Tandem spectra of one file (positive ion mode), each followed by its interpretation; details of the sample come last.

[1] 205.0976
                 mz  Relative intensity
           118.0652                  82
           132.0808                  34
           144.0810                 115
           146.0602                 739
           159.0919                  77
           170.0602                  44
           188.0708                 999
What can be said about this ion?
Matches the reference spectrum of Tryptophan. Formula C11H12N2O2, ion [M+H]+, structure NC(Cc1c[nH]c2ccccc12)C(=O)O. The spectrum does not separate it from O=C(O)CNCc1c[nH]c2ccccc12. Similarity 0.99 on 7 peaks. Elutes at 1.9 min.
Peaks: 188.0708 C11H10NO2+ (NH3 lost); 170.0602 C11H8NO+ (H2O + NH3 lost); 159.0919 C10H11N2+ (CH2O2 lost); 146.0602 C9H8NO+ (C2H5NO lost); 144.0810 C10H10N+ (CH3NO2 lost); 132.0808 C9H10N+ (C2H3NO2 lost); 118.0652 C8H8N+ (C3H5NO2 lost)

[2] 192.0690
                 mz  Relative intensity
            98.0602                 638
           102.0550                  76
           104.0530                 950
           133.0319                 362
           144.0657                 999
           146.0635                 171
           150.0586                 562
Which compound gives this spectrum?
[M+H]+ of N-acetyl-dl-methionine (C7H13NO3S); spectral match. C(CC(NC(C)=O)C(=O)O)SC Could also be CCCC(=O)NC(CS)C(=O)O. Elutes at 2.0 min.
Peaks: 150.0586 C5H12NO2S+ (C2H2O lost); 146.0635 C6H12NOS+ (CH2O2 lost); 144.0657 C6H10NO3+ (CH4S lost); 133.0319 C5H9O2S+ (C2H5NO lost); 104.0530 C4H10NS+ (C3H4O3 lost); 102.0550 C4H8NO2+ (C3H6OS lost); 98.0602 C5H8NO+ (C2H6O2S lost)

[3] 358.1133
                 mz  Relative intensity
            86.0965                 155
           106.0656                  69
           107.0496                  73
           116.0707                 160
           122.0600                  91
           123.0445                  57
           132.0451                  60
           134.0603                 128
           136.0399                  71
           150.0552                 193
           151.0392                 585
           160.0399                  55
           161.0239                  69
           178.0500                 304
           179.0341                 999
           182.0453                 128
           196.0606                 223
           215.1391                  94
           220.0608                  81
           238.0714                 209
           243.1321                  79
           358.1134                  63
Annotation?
The ion is C15H20NO9+. Likely class: Carboxylic acids and derivatives. Estimated probability 1.00. Elutes at 2.0 min.
Peaks: 358.1134 C15H20NO9+ precursor; 238.0714 C11H12NO5+; 220.0608 C11H10NO4+; 196.0606 C9H10NO4+; 182.0453 C8H8NO4+; 179.0341 C9H7O4+; 178.0500 C9H8NO3+; 161.0239 C9H5O3+; 160.0399 C9H6NO2+; 151.0392 C8H7O3+; 150.0552 C8H8NO2+; 136.0399 C7H6NO2+; 134.0603 C8H8NO+; 132.0451 C8H6NO+; 123.0445 C7H7O2+; 122.0600 C7H8NO+; 116.0707 C5H10NO2+; 107.0496 C7H7O+; 106.0656 C7H8N+; 86.0965 C5H12N+

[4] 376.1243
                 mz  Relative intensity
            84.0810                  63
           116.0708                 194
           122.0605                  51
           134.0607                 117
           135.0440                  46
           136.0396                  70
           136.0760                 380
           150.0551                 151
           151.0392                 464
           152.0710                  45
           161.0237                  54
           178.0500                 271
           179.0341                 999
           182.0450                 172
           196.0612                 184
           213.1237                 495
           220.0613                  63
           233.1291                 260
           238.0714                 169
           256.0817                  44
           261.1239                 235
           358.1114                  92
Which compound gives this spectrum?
C15H22NO10+; most likely C15H21NO10 as [M+H]+. No structure assigned. Estimated probability 0.91. Elutes at 2.0 min.
Peaks: 256.0817 C11H14NO6+; 238.0714 C11H12NO5+; 196.0612 C9H10NO4+; 182.0450 C8H8NO4+; 179.0341 C9H7O4+; 178.0500 C9H8NO3+; 161.0237 C9H5O3+; 152.0710 C8H10NO2+; 151.0392 C8H7O3+; 150.0551 C8H8NO2+; 136.0760 C8H10NO+; 136.0396 C7H6NO2+; 135.0440 C8H7O2+; 134.0607 C8H8NO+; 122.0605 C7H8NO+; 116.0708 C5H10NO2+; 84.0810 C5H10N+

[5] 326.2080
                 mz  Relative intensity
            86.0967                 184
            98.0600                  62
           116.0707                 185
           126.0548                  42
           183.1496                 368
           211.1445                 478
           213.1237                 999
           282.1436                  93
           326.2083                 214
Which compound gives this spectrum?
C16H28N3O4+; most likely C16H27N3O4 as [M+H]+. No structure assigned. Estimated probability 0.97. Elutes at 2.0 min.
Peaks: 326.2083 C16H28N3O4+ precursor; 213.1237 C10H17N2O3+; 211.1445 C11H19N2O2+; 183.1496 C10H19N2O+; 126.0548 C6H8NO2+; 116.0707 C5H10NO2+; 98.0600 C5H8NO+; 86.0967 C5H12N+
Structure candidates for C16H27N3O4 [M+H]+, most likely first: Ile-Pro-Pro, CCC(C)C(N)C(=O)N1CCCC1C(=O)N1CCCC1C(=O)O, p=0.47; Leu-Pro-Pro, CC(C)CC(N)C(=O)N1CCCC1C(=O)N1CCCC1C(=O)O, p=0.32; something else, p=0.21

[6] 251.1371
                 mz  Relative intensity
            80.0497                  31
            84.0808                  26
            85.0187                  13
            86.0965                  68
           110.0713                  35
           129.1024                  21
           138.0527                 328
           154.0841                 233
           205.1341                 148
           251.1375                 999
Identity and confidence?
C11H20N2NaO3+; most likely C11H20N2O3 as [M+Na]+. No structure assigned. Estimated probability 0.95. Elutes at 2.0 min.
Peaks: 251.1375 C11H20N2NaO3+ precursor; 154.0841 C6H13NNaO2+ (C5H7NO lost); 138.0527 C5H9NNaO2+; 129.1024 C6H13N2O+; 86.0965 C5H12N+; 84.0808 C5H10N+; 80.0497 C5H6N+
Structure candidates for C11H20N2O3 [M+Na]+, most likely first: Leucylproline, CC(C)CC(N)C(=O)N1CCCC1C(=O)O, p=0.14; H-Ile-Pro-OH, CCC(C)C(N)C(=O)N1CCCC1C(=O)O, p=0.08; Pro-ile, CCC(C)C(NC(=O)C1CCCN1)C(=O)O, p=0.06; something else, p=0.72

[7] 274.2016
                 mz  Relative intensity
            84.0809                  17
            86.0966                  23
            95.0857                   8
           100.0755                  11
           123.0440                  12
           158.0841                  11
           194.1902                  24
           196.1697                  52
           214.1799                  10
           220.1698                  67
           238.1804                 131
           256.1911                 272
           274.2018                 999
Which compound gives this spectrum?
C14H28NO4+; most likely C14H27NO4 as [M+H]+. No structure assigned. Estimated probability 0.92. Elutes at 2.0 min.
Peaks: 274.2018 C14H28NO4+ precursor; 256.1911 C14H26NO3+ (H2O lost); 238.1804 C14H24NO2+ (2 H2O lost); 220.1698 C14H22NO+ (3 H2O lost); 196.1697 C12H22NO+ (C2H6O3 lost); 194.1902 C13H24N+ (CH4O4 lost); 123.0440 C7H7O2+; 100.0755 C5H10NO+; 86.0966 C5H12N+; 84.0809 C5H10N+

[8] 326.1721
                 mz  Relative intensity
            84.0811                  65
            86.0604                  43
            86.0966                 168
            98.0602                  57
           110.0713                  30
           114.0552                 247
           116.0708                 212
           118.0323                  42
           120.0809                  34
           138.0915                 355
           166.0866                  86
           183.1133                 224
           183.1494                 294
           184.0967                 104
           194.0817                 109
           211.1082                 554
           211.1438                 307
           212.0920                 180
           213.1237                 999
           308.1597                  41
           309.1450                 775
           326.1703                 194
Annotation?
C15H24N3O5+; most likely C15H23N3O5 as [M+H]+. No structure assigned. Estimated probability 0.97. Elutes at 2.0 min.
Peaks: 326.1703 C15H24N3O5+ precursor; 309.1450 C15H21N2O5+ (NH3 lost); 308.1597 C15H22N3O4+ (H2O lost); 213.1237 C10H17N2O3+; 212.0920 C10H14NO4+; 211.1438 C11H19N2O2+; 211.1082 C10H15N2O3+; 194.0817 C10H12NO3+; 184.0967 C9H14NO3+; 183.1494 C10H19N2O+; 183.1133 C9H15N2O2+; 166.0866 C9H12NO2+; 138.0915 C8H12NO+; 116.0708 C5H10NO2+; 114.0552 C5H8NO2+; 98.0602 C5H8NO+; 86.0966 C5H12N+; 86.0604 C4H8NO+; 84.0811 C5H10N+

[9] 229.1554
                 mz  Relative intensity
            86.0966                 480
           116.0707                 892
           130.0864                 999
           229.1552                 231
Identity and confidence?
C11H21N2O3+; most likely C11H20N2O3 as [M+H]+. No structure assigned. Likely class: Carboxylic acids and derivatives. Estimated probability 0.98. Elutes at 2.0 min.
Peaks: 229.1552 C11H21N2O3+ precursor; 130.0864 C6H12NO2+ (C5H9NO lost); 116.0707 C5H10NO2+; 86.0966 C5H12N+

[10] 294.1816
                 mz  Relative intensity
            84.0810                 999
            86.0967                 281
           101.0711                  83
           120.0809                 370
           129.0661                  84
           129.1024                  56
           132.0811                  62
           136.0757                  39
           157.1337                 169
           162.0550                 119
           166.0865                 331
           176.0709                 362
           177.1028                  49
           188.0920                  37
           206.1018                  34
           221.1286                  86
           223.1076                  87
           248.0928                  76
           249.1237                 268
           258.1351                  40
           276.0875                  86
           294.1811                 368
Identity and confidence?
The ion is C15H24N3O3+. Estimated probability 0.96. Elutes at 2.0 min.
Peaks: 294.1811 C15H24N3O3+ precursor; 249.1237 C13H17N2O3+ (C2H7N lost); 223.1076 C11H15N2O3+ (C4H9N lost); 221.1286 C12H17N2O2+ (C3H7NO lost); 177.1028 C10H13N2O+; 176.0709 C10H10NO2+; 166.0865 C9H12NO2+; 162.0550 C9H8NO2+; 157.1337 C8H17N2O+; 132.0811 C9H10N+; 129.1024 C6H13N2O+; 129.0661 C5H9N2O2+; 120.0809 C8H10N+; 101.0711 C4H9N2O+; 86.0967 C5H12N+; 84.0810 C5H10N+

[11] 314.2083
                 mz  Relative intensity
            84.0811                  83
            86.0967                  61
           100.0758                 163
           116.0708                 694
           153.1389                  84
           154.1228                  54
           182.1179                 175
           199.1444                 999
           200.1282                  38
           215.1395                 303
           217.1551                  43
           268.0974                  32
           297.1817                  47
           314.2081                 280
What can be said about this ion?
C15H28N3O4+; most likely C15H27N3O4 as [M+H]+. No structure assigned. Estimated probability 0.97. Elutes at 2.0 min.
Peaks: 314.2081 C15H28N3O4+ precursor; 297.1817 C15H25N2O4+ (NH3 lost); 217.1551 C10H21N2O3+ (C5H7NO lost); 215.1395 C10H19N2O3+ (C5H9NO lost); 199.1444 C10H19N2O2+; 182.1179 C10H16NO2+; 154.1228 C9H16NO+; 153.1389 C9H17N2+; 116.0708 C5H10NO2+; 100.0758 C5H10NO+; 86.0967 C5H12N+; 84.0811 C5H10N+

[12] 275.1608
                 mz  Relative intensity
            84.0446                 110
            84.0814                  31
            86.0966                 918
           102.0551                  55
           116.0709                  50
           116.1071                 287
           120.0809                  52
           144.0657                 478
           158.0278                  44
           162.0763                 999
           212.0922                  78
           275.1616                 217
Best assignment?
C12H23N2O5+; most likely C12H22N2O5 as [M+H]+. No structure assigned. Likely class: Carboxylic acids and derivatives. Estimated probability 0.98. Elutes at 2.0 min.
Peaks: 275.1616 C12H23N2O5+ precursor; 212.0922 C10H14NO4+ (C2H9NO lost); 162.0763 C6H12NO4+; 144.0657 C6H10NO3+; 120.0809 C8H10N+; 116.1071 C6H14NO+; 116.0709 C5H10NO2+; 102.0551 C4H8NO2+; 86.0966 C5H12N+; 84.0446 C4H6NO+
Structure candidates for C12H22N2O5 [M+H]+, most likely first: COC(=O)C(CCC(=O)O)NC(=O)C(N)CC(C)C (in silico), p=0.11; something else, p=0.89

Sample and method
Source: Mus musculus
Acquired on: Q Exactive
Study design: Fecal metabolomics of mice lacking the bile acid regulators Fxr and Shp (double knockout) and wild type, of both sexes, to study sex differences in bile acid excretion and liver cancer risk. Two samples come from mice given a bile acid sequestrant (cholestyramine).
Sample metadata: method: LC-MS/MS positive mode, Q Exactive, C18; material: feces; extract: 50% methanol in water
Dataset: Sex differences in HCC mouse fecal
Repository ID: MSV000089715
